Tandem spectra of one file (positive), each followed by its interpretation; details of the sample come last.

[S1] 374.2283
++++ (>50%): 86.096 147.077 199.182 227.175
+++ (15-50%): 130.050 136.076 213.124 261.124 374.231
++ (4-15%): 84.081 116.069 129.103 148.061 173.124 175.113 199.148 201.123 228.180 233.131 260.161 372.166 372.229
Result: C17H32N3O6+; most likely C17H31N3O6 as [M+H]+. No structure assigned. RT = 1.9 min.
Assigned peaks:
  374.231 C17H32N3O6+ (precursor)
  261.124 C14H17N2O3+
  260.161 C11H22N3O4+
  227.175 C12H23N2O2+
  213.124 C10H17N2O3+
  201.123 C9H17N2O3+
  199.182 C11H23N2O+
  199.148 C15H19+
  148.061 C5H10NO4+
  147.077 C5H11N2O3+
  136.076 C8H10NO+
  130.050 C5H8NO3+
  129.103 C6H13N2O+
  86.096 C5H12N+
  84.081 C5H10N+
Ranked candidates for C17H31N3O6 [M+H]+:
  Leu-Leu-Glu, CC(C)CC(N)C(=O)NC(CC(C)C)C(=O)NC(CCC(=O)O)C(=O)O 0.09
  Ile-Ile-Glu, CCC(C)C(N)C(=O)NC(C(=O)NC(CCC(=O)O)C(=O)O)C(C)CC 0.05
  Leu-Ile-Glu, CCC(C)C(NC(=O)C(N)CC(C)C)C(=O)NC(CCC(=O)O)C(=O)O 0.04
  Ile-Leu-Glu, CCC(C)C(N)C(=O)NC(CC(C)C)C(=O)NC(CCC(=O)O)C(=O)O 0.04
  not listed 0.78

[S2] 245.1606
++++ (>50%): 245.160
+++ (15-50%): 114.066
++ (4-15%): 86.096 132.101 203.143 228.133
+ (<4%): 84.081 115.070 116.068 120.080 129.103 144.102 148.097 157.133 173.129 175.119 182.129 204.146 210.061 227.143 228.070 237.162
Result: C10H21N4O3+; most likely C10H20N4O3 as [M+H]+. No structure assigned. Likely class: Carboxylic acids and derivatives. RT = 1.9 min.
Assigned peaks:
  245.160 C10H21N4O3+ (precursor)
  228.133 C10H18N3O3+
  182.129 C9H16N3O+
  175.119 C6H15N4O2+
  173.129 C8H17N2O2+
  157.133 C8H17N2O+
  148.097 C6H14NO3+
  144.102 C7H14NO2+
  129.103 C6H13N2O+
  120.080 C8H10N+
  114.066 C4H8N3O+
  86.096 C5H12N+
  84.081 C5H10N+
Ranked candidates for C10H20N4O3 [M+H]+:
  CCC(C)C(NC(=O)CN(C)C(=N)N)C(=O)O 0.07
  CC(C)CC(NC(=O)CN(C)C(=N)N)C(=O)O 0.05
  not listed 0.88

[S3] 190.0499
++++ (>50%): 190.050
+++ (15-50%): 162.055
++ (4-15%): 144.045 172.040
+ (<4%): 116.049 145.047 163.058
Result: Tentative: Kynurenic acid (C10H7NO3, [M+H]+), O=C(O)c1cc(=O)c2ccccc2[nH]1, or a close isomer. RT = 3.0 min.
Assigned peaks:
  190.050 C10H8NO3+ (precursor)
  172.040 C10H6NO2+
  162.055 C9H8NO2+
  144.045 C9H6NO+
  116.049 C8H6N+

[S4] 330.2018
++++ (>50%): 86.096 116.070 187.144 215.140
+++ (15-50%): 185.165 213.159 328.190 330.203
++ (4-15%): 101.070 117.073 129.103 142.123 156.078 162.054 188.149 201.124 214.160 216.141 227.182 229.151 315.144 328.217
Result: C15H28N3O5+; most likely C15H27N3O5 as [M+H]+. No structure assigned. Likely class: Carboxylic acids and derivatives. RT = 2.0 min.
Assigned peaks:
  330.203 C15H28N3O5+ (precursor)
  215.140 C10H19N2O3+
  213.159 C11H21N2O2+
  201.124 C9H17N2O3+
  187.144 C9H19N2O2+
  185.165 C10H21N2O+
  142.123 C8H16NO+
  129.103 C6H13N2O+
  116.070 C5H10NO2+
  86.096 C5H12N+

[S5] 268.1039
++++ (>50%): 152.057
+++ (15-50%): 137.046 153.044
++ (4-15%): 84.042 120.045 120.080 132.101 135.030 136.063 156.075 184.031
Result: C10H14N5O4+; most likely C10H13N5O4 as [M+H]+. No structure assigned. RT = 1.2 min.
Assigned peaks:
  152.057 C5H6N5O+
  137.046 C5H5N4O+
  136.063 C7H8N2O+•
  135.030 C5H3N4O+
  120.080 C8H10N+

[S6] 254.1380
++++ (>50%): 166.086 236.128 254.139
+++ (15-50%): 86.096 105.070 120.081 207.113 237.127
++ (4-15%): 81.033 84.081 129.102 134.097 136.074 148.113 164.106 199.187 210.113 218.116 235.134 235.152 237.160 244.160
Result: Tentative composition C13H20NO4+. Another ion of the same compound would help confirm this. RT = 1.7 min.
Assigned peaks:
  254.139 C13H20NO4+ (precursor)
  236.128 C13H18NO3+
  210.113 C11H16NO3+
  166.086 C9H12NO2+
  164.106 C10H14NO+
  148.113 C10H14N+
  134.097 C9H12N+
  120.081 C8H10N+
  105.070 C8H9+
  86.096 C5H12N+
  84.081 C5H10N+
  81.033 C5H5O+

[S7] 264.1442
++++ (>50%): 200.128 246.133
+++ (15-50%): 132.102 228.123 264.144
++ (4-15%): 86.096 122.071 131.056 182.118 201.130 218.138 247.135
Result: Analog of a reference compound (CC(C)CC(NC(C=O)C(O)C(O)C(O)CO)C(=O)O); mass difference -30.0106, -CH2O. 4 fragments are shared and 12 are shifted. Likely C11H21NO6, observed as [M+H]+. The link is tentative. RT = 0.3 min.
Assigned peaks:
  264.144 C11H22NO6+ (precursor)
  246.133 C11H20NO5+
  228.123 C11H18NO4+
  218.138 C10H20NO4+
  200.128 C10H18NO3+
  182.118 C10H16NO2+
  132.102 C6H14NO2+
  86.096 C5H12N+

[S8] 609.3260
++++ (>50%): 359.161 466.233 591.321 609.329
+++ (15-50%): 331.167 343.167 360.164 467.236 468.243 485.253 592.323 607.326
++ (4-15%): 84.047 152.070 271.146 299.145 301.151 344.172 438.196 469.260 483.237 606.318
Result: C33H45N4O7+; most likely C33H44N4O7 as [M+H]+. No structure assigned. RT = 3.7 min.
Assigned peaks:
  609.329 C33H45N4O7+ (precursor)
  591.321 C33H43N4O6+
  485.253 C28H37O7+
  483.237 C28H35O7+
  469.260 C28H37O6+
  468.243 C30H32N2O3+•
  466.233 C26H32N3O5+
  359.161 C19H23N2O5+
  343.167 C22H21N3O+•
  331.167 C18H23N2O4+
  301.151 C12H21N4O5+
  299.145 C22H19O+
  271.146 C16H19N2O2+
  152.070 C8H10NO2+

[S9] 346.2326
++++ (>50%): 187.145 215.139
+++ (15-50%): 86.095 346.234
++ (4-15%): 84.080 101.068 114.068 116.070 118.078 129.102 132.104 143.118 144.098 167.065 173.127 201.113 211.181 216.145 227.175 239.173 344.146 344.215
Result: C16H32N3O5+; most likely C16H31N3O5 as [M+H]+. No structure assigned. RT = 2.4 min.
Assigned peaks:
  346.234 C16H32N3O5+ (precursor)
  227.175 C12H23N2O2+
  215.139 C10H19N2O3+
  211.181 C12H23N2O+
  201.113 C10H17O4+
  187.145 C9H19N2O2+
  143.118 C7H15N2O+
  129.102 C6H13N2O+
  84.080 C5H10N+

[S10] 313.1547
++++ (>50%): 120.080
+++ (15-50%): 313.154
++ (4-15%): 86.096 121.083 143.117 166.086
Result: Phe-Phe, NC(Cc1ccccc1)C(=O)NC(Cc1ccccc1)C(=O)O or a close isomer (C18H20N2O3, [M+H]+). RT = 2.7 min.
Assigned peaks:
  313.154 C18H21N2O3+ (precursor)
  166.086 C9H12NO2+
  143.117 C7H15N2O+
  120.080 C8H10N+
  86.096 C5H12N+
Ranked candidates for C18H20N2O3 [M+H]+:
  Phe-Phe, NC(Cc1ccccc1)C(=O)NC(Cc1ccccc1)C(=O)O 0.90
  not listed 0.10

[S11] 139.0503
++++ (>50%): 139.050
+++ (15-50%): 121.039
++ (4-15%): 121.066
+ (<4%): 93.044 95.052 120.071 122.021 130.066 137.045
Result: C6H7N2O2+; most likely C6H6N2O2 as [M+H]+. No structure assigned. RT = 0.4 min.
Assigned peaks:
  121.039 C6H5N2O+
Ranked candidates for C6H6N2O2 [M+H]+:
  Urocanic acid, O=C(O)C=Cc1cnc[nH]1 0.34
  not listed 0.66

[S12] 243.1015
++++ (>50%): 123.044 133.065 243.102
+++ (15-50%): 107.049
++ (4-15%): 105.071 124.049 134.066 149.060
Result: Level 2: Equol | C15H14O3 | [M+H]+ | Oc1ccc(C2COc3cc(O)ccc3C2)cc1. RT = 4.3 min.
Assigned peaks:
  243.102 C15H15O3+ (precursor)
  149.060 C9H9O2+ (*C1COc2cc(O)ccc2C1)
  133.065 C9H9O+
  123.044 C7H7O2+
  107.049 C7H7O+ hydroxybenzyl
  105.071 C8H9+

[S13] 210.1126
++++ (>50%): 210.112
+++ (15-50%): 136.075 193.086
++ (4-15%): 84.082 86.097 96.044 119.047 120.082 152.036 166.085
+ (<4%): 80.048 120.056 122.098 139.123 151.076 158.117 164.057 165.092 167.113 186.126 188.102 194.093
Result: C11H16NO3+; most likely C11H15NO3 as [M+H]+. No structure assigned. RT = 2.0 min.
Assigned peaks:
  210.112 C11H16NO3+ (precursor)
  193.086 C11H13O3+
  166.085 C9H12NO2+
  165.092 C10H13O2+
  151.076 C9H11O2+
  136.075 C8H10NO+
  96.044 C5H6NO+
  86.097 C5H12N+
Ranked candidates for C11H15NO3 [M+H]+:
  Tyrosine ethyl ester, CCOC(=O)C(N)Cc1ccc(O)cc1 0.25
  not listed 0.75

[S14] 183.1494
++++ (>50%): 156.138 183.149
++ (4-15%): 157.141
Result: C10H19N2O+; most likely C10H18N2O as [M+H]+. No structure assigned. RT = 3.4 min.
Assigned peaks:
  183.149 C10H19N2O+ (precursor)
  156.138 C9H18NO+

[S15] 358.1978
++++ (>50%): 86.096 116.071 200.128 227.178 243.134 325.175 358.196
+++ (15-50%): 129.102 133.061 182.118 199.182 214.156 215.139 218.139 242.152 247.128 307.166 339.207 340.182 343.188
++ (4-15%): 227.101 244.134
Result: C16H28N3O6+; most likely C16H27N3O6 as [M+H]+. No structure assigned. RT = 1.9 min.
Assigned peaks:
  358.196 C16H28N3O6+ (precursor)
  247.128 C10H19N2O5+
  244.134 C15H18NO2+
  243.134 C11H19N2O4+
  218.139 C10H20NO4+
  215.139 C10H19N2O3+
  214.156 C10H20N3O2+
  200.128 C10H18NO3+
  199.182 C11H23N2O+
  182.118 C10H16NO2+
  133.061 C4H9N2O3+
  129.102 C6H13N2O+
  116.071 C5H10NO2+
  86.096 C5H12N+

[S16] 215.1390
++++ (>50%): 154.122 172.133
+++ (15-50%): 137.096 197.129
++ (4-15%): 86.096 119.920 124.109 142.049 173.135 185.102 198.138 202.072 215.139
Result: C10H19N2O3+; most likely C10H18N2O3 as [M+H]+. No structure assigned. RT = 2.5 min.
Assigned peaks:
  215.139 C10H19N2O3+ (precursor)
  197.129 C10H17N2O2+
  172.133 C9H18NO2+
  154.122 C9H16NO+
  142.049 C6H8NO3+
  137.096 C9H13O+
  86.096 C5H12N+
Ranked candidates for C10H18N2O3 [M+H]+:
  Dethiobiotin, CC1NC(=O)NC1CCCCCC(=O)O 0.38
  2-[1-[(carbamoylamino)methyl]cyclohexyl]acetic acid, NC(=O)NCC1(CC(=O)O)CCCCC1 0.16
  not listed 0.46

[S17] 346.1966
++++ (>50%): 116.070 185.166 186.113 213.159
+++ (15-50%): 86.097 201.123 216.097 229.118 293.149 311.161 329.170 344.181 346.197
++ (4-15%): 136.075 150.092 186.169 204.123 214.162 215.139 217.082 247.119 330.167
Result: C15H28N3O6+; most likely C15H27N3O6 as [M+H]+. No structure assigned. RT = 1.7 min.
Assigned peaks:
  346.197 C15H28N3O6+ (precursor)
  330.167 C14H24N3O6+
  329.170 C15H25N2O6+
  311.161 C15H23N2O5+
  293.149 C15H21N2O4+
  247.119 C14H17NO3+•
  229.118 C10H17N2O4+
  217.082 C8H13N2O5+
  216.097 C8H14N3O4+
  215.139 C10H19N2O3+
  213.159 C11H21N2O2+
  204.123 C9H18NO4+
  201.123 C9H17N2O3+
  186.113 C9H16NO3+
  185.166 C10H21N2O+
  150.092 C9H12NO+
  136.075 C8H10NO+
  116.070 C5H10NO2+
  86.097 C5H12N+

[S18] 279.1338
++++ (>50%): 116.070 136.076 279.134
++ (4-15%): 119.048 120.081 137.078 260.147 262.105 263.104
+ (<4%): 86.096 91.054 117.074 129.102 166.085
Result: C14H18N2O4, [M+H]+: tyrosyl-proline or an isomer (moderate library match). NC(Cc1ccc(O)cc1)C(=O)N1CCCC1C(=O)O. RT = 1.7 min.
Assigned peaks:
  279.134 C14H19N2O4+ (precursor)
  263.104 C13H15N2O4+
  136.076 C8H10NO+
  120.081 C8H10N+
  116.070 C5H10NO2+
  91.054 C7H7+
  86.096 C5H12N+

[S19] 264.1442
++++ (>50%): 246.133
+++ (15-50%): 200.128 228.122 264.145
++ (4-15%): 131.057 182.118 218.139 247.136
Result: Level 3: related to the [M+H]+ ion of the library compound, CC(C)CC(NC(C=O)C(O)C(O)C(O)CO)C(=O)O, with -CH2O (-30.0106 Da). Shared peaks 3, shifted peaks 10. Formula C11H21NO6, [M+H]+. The formula is firmer than the structure. RT = 0.9 min.
Assigned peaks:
  264.145 C11H22NO6+ (precursor)
  246.133 C11H20NO5+
  228.122 C11H18NO4+
  218.139 C10H20NO4+
  200.128 C10H18NO3+
  182.118 C10H16NO2+

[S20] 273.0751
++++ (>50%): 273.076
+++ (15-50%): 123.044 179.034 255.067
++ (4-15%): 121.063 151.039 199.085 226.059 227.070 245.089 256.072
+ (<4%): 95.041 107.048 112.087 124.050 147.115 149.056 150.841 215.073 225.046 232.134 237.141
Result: Ion formula C15H13O5+; adduct and structure open. RT = 4.0 min.
Assigned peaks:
  273.076 C15H13O5+ (precursor)
  227.070 C14H11O3+
  179.034 C9H7O4+
  151.039 C8H7O3+
  123.044 C7H7O2+
  107.048 C7H7O+

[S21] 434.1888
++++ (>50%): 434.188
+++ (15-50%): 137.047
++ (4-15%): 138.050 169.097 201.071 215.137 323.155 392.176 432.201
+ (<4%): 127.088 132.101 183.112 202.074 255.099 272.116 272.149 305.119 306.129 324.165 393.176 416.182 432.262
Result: No confident match or formula. RT = 1.5 min

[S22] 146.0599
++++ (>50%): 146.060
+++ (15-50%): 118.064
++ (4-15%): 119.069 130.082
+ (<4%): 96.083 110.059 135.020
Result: Ion formula C9H8NO+; adduct and structure open. RT = 2.9 min.
Assigned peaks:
  146.060 C9H8NO+ (precursor)
  118.064 C8H8N+

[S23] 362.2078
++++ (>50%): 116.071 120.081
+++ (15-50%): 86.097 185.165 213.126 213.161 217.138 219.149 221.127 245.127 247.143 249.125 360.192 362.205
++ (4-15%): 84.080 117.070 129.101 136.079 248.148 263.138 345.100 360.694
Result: C19H28N3O4+; most likely C19H27N3O4 as [M+H]+. No structure assigned. Likely class: Carboxylic acids and derivatives. RT = 2.4 min.
Assigned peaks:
  362.205 C19H28N3O4+ (precursor)
  263.138 C14H19N2O3+
  249.125 C16H15N3+•
  219.149 C13H19N2O+
  213.161 C11H21N2O2+
  213.126 C13H15N3+•
  185.165 C10H21N2O+
  129.101 C6H13N2O+
  120.081 C8H10N+
  117.070 C9H9+
  116.071 C5H10NO2+
  86.097 C5H12N+
  84.080 C5H10N+
Ranked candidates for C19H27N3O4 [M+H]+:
  Phe-Val-Pro, CC(C)C(NC(=O)C(N)Cc1ccccc1)C(=O)N1CCCC1C(=O)O 0.11
  Val-Phe-Pro, CC(C)C(N)C(=O)NC(Cc1ccccc1)C(=O)N1CCCC1C(=O)O 0.05
  not listed 0.84

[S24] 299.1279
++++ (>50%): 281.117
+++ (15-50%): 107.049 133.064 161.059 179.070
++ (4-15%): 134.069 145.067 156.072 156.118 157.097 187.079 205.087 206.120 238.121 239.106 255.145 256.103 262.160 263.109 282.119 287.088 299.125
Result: Ion formula C18H19O4+; adduct and structure open. RT = 3.1 min.
Assigned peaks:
  299.125 C18H19O4+ (precursor)
  281.117 C18H17O3+
  239.106 C16H15O2+
  205.087 C12H13O3+
  179.070 C10H11O3+
  161.059 C10H9O2+
  133.064 C9H9O+
  107.049 C7H7O+
Ranked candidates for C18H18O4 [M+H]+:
  Enterolactone, O=C1OCC(Cc2cccc(O)c2)C1Cc1cccc(O)c1 0.25
  not listed 0.75

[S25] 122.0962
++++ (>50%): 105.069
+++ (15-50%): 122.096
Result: Ion formula C8H12N+; adduct and structure open. RT = 1.4 min.
Assigned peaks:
  122.096 C8H12N+ (precursor)
  105.069 C8H9+

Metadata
Sample origin: Mus musculus
Instrument: maXis
Extract: ethanol-water (9:1)
Time: 2-3 months
Treatment: normal chow diet
Strain: FVB
Antibiotics: none
Method: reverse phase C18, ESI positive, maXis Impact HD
Health: TGFbrko
Material: feces
Title: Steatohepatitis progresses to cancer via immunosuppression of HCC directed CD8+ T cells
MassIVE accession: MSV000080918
